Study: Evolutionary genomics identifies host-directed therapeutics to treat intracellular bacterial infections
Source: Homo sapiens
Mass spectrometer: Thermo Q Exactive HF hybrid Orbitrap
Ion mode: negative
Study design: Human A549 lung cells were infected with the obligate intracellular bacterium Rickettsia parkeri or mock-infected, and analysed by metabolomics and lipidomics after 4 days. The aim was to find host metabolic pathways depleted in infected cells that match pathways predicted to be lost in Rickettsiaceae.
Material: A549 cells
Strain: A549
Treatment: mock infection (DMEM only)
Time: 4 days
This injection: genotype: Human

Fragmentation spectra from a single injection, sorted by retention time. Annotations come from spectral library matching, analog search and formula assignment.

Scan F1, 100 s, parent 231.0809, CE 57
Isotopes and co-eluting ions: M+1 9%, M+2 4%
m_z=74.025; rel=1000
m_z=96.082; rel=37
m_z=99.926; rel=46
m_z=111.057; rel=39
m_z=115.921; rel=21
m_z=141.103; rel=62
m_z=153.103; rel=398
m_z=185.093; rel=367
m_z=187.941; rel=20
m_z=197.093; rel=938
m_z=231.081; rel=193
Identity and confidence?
The ion is C9H15N2O3S-. Estimated probability 1.00.
Peak assignments: m/z 74.025 C2H4NO2- | m/z 141.103 C7H13N2O- (loss of C2H2O2S) | m/z 153.103 C8H13N2O- (loss of CH2O2S) | m/z 185.093 C8H13N2O3- (loss of CH2S) | m/z 197.093 C9H13N2O3- (loss of H2S) | m/z 231.081 precursor

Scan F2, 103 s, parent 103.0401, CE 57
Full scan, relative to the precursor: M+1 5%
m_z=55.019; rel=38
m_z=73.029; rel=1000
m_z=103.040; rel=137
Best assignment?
The ion is C4H7O3-. Estimated probability 1.00.
Peak assignments: m/z 73.029 C3H5O2- (loss of CH2O) | m/z 103.040 precursor

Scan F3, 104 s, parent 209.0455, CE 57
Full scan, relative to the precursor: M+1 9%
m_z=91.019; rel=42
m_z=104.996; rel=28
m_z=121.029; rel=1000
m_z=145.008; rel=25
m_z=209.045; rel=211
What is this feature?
Ion C10H9O5-, likely [M-H]- of C10H10O5; structure open. Estimated probability 0.99.
Structure candidates for C10H10O5 [M-H]-, most likely first: 0.45 4-[(2-hydroxyethoxy)carbonyl]benzoic acid, O=C(O)c1ccc(C(=O)OCCO)cc1 | 0.03 O=C1OCCOC(O)(O)c2ccc1cc2 | 0.52 not listed
Peak assignments: m/z 121.029 C7H5O2- (loss of C3H4O3) | m/z 209.045 precursor

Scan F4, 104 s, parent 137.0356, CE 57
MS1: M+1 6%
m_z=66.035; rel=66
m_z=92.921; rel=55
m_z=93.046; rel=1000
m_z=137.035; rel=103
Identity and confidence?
Ion C6H5N2O2-, likely [M-H]- of C6H6N2O2; structure open. Estimated probability 0.98.
Structure candidates for C6H6N2O2 [M-H]-, most likely first: 0.31 2-aminonicotinic acid, Nc1ncccc1C(=O)O | 0.08 Urocanic acid, O=C(O)C=Cc1cnc[nH]1 | 0.06 6-aminonicotinic acid, Nc1ccc(C(=O)O)cn1 | 0.55 not listed
Peak assignments: m/z 66.035 C4H4N- (loss of C2HNO2) | m/z 93.046 C5H5N2- (loss of CO2) | m/z 137.035 precursor

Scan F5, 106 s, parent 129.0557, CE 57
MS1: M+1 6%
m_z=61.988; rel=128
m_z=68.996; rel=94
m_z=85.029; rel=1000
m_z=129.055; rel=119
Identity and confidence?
The ion is C6H9O3-. Estimated probability 1.00.
Peak assignments: m/z 85.029 C4H5O2- (loss of C2H4O) | m/z 129.055 precursor

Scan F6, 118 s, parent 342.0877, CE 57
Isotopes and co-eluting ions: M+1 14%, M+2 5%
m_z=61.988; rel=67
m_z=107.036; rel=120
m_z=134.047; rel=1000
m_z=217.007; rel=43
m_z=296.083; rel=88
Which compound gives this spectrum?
The ion is C12H16N5O5S-. Estimated probability 1.00.
Peak assignments: m/z 107.036 C4H3N4- | m/z 134.047 C5H4N5- | m/z 296.083 C11H14N5O3S- (loss of CH2O2)

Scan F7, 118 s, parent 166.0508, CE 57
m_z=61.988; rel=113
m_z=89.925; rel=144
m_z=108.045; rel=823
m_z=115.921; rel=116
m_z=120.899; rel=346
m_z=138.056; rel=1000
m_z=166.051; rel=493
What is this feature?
The ion is C8H8NO3-. Estimated probability 0.97.
Peak assignments: m/z 108.045 C6H6NO- (loss of C2H2O2) | m/z 138.056 C7H8NO2- (loss of CO) | m/z 166.051 precursor

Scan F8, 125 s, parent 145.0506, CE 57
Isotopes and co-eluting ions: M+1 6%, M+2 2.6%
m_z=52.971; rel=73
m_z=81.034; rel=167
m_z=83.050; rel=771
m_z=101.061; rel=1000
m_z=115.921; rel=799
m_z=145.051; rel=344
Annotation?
The ion is C6H9O4-. Estimated probability 1.00.
Peak assignments: m/z 81.034 C5H5O- (loss of CH2O2 + H2O) | m/z 83.050 C5H7O- (loss of CH2O3) | m/z 101.061 C5H9O2- (loss of CO2) | m/z 145.051 precursor

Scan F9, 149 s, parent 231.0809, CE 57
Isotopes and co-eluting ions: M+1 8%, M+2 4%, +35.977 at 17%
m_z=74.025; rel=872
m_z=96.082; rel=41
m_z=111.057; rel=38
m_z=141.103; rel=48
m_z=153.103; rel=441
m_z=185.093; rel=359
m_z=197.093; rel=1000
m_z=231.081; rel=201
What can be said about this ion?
The ion is C9H15N2O3S-. Estimated probability 1.00.
Peak assignments: m/z 74.025 C2H4NO2- | m/z 96.082 C6H10N- | m/z 141.103 C7H13N2O- (loss of C2H2O2S) | m/z 153.103 C8H13N2O- (loss of CH2O2S) | m/z 185.093 C8H13N2O3- (loss of CH2S) | m/z 197.093 C9H13N2O3- (loss of H2S) | m/z 231.081 precursor

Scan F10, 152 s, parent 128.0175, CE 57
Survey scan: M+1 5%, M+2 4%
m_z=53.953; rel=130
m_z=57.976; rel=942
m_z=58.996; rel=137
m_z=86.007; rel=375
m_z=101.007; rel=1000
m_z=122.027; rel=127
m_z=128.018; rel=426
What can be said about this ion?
Ion C5H6NOS-, likely [M-H]- of C5H7NOS; structure open. Estimated probability 0.99.
Structure candidates for C5H7NOS [M-H]-, most likely first: 0.10 3-oxobutan-2-yl thiocyanate, CC(=O)C(C)SC#N | 0.90 not listed
Peak assignments: m/z 57.976 CNS- (loss of C4H6O) | m/z 58.996 C2H3S- (loss of C3H3NO) | m/z 86.007 C3H4NS- (loss of C2H2O) | m/z 101.007 C4H5OS- (loss of HCN) | m/z 128.018 precursor

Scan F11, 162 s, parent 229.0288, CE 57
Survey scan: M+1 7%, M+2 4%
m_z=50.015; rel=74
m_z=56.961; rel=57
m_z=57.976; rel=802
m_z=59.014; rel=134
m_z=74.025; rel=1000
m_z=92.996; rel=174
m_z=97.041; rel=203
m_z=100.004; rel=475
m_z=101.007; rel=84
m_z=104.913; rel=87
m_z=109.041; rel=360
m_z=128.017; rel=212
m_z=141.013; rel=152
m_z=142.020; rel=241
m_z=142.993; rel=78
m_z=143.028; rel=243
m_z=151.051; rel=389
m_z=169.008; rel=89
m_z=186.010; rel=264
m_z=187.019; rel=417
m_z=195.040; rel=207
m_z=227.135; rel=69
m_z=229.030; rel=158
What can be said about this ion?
Ion C8H9N2O4S-, likely [M-H]- of C8H10N2O4S; structure open. Likely class: Carboxylic acids and derivatives. Estimated probability 0.98.
Peak assignments: m/z 57.976 CNS- | m/z 59.014 C2H3O2- | m/z 74.025 C2H4NO2- | m/z 97.041 C4H5N2O- | m/z 100.004 C3H2NO3- | m/z 109.041 C5H5N2O- | m/z 128.017 C5H6NOS- | m/z 141.013 C5H5N2OS- (loss of C3H4O3) | m/z 142.020 C5H6N2OS-• | m/z 142.993 C4H3N2O2S- (loss of C4H6O2) | m/z 143.028 C5H7N2OS- (loss of C3H2O3) | m/z 151.051 C7H7N2O2- (loss of CH2O2S) | m/z 169.008 C6H5N2O2S- (loss of C2H4O2) | m/z 186.010 C6H6N2O3S-• | m/z 187.019 C6H7N2O3S- (loss of C2H2O) | m/z 195.040 C8H7N2O4- (loss of H2S) | m/z 229.030 precursor

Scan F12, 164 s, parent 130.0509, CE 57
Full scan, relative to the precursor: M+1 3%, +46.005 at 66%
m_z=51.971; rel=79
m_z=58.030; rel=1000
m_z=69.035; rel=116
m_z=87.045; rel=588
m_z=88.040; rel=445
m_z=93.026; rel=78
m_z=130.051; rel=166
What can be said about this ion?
The ion is C5H8NO3-. Likely class: Carboxylic acids and derivatives. Estimated probability 1.00.
Peak assignments: m/z 58.030 C2H4NO- (loss of C3H4O2) | m/z 69.035 C4H5O- (loss of CH3NO2) | m/z 87.045 C4H7O2- (loss of HNCO) | m/z 88.040 C3H6NO2- (loss of C2H2O) | m/z 130.051 precursor

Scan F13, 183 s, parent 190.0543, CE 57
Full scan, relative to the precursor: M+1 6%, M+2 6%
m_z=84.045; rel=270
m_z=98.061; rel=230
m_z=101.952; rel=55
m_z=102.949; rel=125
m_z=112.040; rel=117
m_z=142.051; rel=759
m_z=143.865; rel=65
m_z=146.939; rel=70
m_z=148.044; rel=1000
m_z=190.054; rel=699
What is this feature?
Neutral formula C7H13NO3S ([M-H]-); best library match N-acetyl-dl-methionine, SMILES CSCCC(NC(C)=O)C(=O)O.
Peak assignments: m/z 84.045 C4H6NO- | m/z 98.061 C5H8NO- (loss of C2H4O2S) | m/z 112.040 C5H6NO2- (loss of C2H6OS) | m/z 142.051 C6H8NO3- (loss of CH4S) | m/z 148.044 C5H10NO2S- (loss of C2H2O) | m/z 190.054 precursor

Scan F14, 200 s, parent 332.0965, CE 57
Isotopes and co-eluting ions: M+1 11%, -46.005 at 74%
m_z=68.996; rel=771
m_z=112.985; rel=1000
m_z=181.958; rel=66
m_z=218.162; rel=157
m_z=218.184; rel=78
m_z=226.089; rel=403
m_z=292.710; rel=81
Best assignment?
The ion is C11H17F3NO7-. Likely class: Organooxygen compounds. This ion alone may not settle the call. Estimated probability 0.97.
Peak assignments: m/z 68.996 CF3- | m/z 112.985 C2F3O2- | m/z 226.089 C8H14F2NO4-

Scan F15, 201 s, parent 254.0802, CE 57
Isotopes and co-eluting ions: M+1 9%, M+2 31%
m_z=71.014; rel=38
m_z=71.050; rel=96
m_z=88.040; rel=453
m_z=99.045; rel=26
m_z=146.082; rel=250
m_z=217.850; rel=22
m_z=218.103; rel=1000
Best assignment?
Best structure, with high confidence: pantothenic acid, CC(C)(CO)C(O)C(=O)NCCC(=O)O (C9H17NO5, [M+Cl]-). Likely class: Organooxygen compounds. Estimated probability 0.97.
Structure candidates for C9H17NO5 [M+Cl]-, most likely first: 0.97 pantothenic acid, CC(C)(CO)C(O)C(=O)NCCC(=O)O | 0.03 not listed
Peak assignments: m/z 71.050 C4H7O- | m/z 88.040 C3H6NO2- | m/z 146.082 C6H12NO3- | m/z 218.103 C9H16NO5- (loss of HCl)

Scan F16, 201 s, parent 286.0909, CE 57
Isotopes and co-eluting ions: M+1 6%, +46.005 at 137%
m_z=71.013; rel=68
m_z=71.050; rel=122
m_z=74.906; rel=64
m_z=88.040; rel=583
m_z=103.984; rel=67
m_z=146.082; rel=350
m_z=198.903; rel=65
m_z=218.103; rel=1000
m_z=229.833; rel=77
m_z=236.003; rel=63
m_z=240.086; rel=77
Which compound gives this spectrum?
The ion is C10H17NNaO7-. This ion alone may not settle the call. Estimated probability 0.96.
Peak assignments: m/z 71.013 C3H3O2- | m/z 71.050 C4H7O- | m/z 88.040 C3H6NO2- | m/z 146.082 C6H12NO3- | m/z 218.103 C9H16NO5- (loss of CHNaO2) | m/z 240.086 C9H15NNaO5- (loss of CH2O2)

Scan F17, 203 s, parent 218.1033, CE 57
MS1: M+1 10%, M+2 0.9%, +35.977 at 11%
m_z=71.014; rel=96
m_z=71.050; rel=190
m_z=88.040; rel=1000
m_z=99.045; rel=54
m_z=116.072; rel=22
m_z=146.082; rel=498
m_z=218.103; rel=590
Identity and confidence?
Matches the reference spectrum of pantothenic acid. Formula C9H17NO5, ion [M-H]-, structure CC(C)(CO)C(O)C(=O)NCCC(=O)O. Possibly an in-source product of F15.
Peak assignments: m/z 71.014 C3H3O2- | m/z 71.050 C4H7O- | m/z 88.040 C3H6NO2- | m/z 99.045 C5H7O2- | m/z 116.072 C5H10NO2- | m/z 146.082 C6H12NO3- (loss of C3H4O2) | m/z 218.103 precursor

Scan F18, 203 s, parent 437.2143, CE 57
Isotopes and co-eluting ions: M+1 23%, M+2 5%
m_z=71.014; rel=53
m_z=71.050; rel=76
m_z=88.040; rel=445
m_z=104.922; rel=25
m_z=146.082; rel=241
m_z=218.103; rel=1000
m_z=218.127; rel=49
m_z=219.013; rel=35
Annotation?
The ion is C18H33N2O10-. Estimated probability 1.00.
Peak assignments: m/z 71.014 C3H3O2- | m/z 71.050 C4H7O- | m/z 88.040 C3H6NO2- | m/z 146.082 C6H12NO3- | m/z 218.103 C9H16NO5-

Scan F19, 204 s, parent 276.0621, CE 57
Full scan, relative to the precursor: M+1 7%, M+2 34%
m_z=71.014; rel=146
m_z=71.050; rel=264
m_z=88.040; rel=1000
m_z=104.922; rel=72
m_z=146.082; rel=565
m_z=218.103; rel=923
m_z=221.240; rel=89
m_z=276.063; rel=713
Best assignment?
The ion is C9H16ClNNaO5-. This ion alone may not settle the call. Estimated probability 0.98.
Peak assignments: m/z 71.014 C3H3O2- | m/z 71.050 C4H7O- | m/z 88.040 C3H6NO2- | m/z 146.082 C6H12NO3- | m/z 218.103 C9H16NO5- (loss of ClNa) | m/z 276.063 precursor

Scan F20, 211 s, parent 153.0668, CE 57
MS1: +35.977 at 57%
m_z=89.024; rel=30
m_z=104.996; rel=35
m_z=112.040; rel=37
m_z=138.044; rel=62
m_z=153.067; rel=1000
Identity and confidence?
The ion is C7H9N2O2-. Possibly formed in the source. Estimated probability 0.97.
Peak assignments: m/z 112.040 C5H6NO2- (loss of C2H3N) | m/z 138.044 C6H6N2O2-• | m/z 153.067 precursor

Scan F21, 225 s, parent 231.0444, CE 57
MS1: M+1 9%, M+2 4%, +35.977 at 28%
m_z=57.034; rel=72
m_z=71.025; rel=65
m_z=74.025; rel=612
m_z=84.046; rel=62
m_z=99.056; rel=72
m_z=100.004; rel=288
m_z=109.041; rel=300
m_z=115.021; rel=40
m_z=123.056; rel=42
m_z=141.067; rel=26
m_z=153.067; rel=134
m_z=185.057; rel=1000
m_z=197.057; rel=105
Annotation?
The ion is C8H11N2O4S-. Estimated probability 0.99.
Peak assignments: m/z 57.034 C3H5O- | m/z 71.025 C2H3N2O- | m/z 74.025 C2H4NO2- | m/z 84.046 C4H6NO- | m/z 99.056 C4H7N2O- | m/z 100.004 C3H2NO3- | m/z 109.041 C5H5N2O- | m/z 123.056 C6H7N2O- | m/z 153.067 C7H9N2O2- (loss of CH2O2S) | m/z 185.057 C7H9N2O4- (loss of CH2S) | m/z 197.057 C8H9N2O4- (loss of H2S)

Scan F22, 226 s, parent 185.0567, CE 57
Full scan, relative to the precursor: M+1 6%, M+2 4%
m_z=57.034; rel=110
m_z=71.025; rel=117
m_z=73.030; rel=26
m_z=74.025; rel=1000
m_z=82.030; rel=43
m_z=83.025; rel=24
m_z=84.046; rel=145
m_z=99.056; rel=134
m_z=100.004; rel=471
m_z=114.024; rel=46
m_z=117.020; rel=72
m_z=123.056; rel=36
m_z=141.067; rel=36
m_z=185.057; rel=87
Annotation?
The ion is C7H9N2O4-. Possibly formed in the source. Estimated probability 1.00.
Peak assignments: m/z 57.034 C3H5O- | m/z 71.025 C2H3N2O- | m/z 74.025 C2H4NO2- | m/z 82.030 C4H4NO- | m/z 84.046 C4H6NO- | m/z 99.056 C4H7N2O- (loss of C3H2O3) | m/z 100.004 C3H2NO3- (loss of C4H7NO) | m/z 117.020 C4H5O4- (loss of C3H4N2) | m/z 185.057 precursor
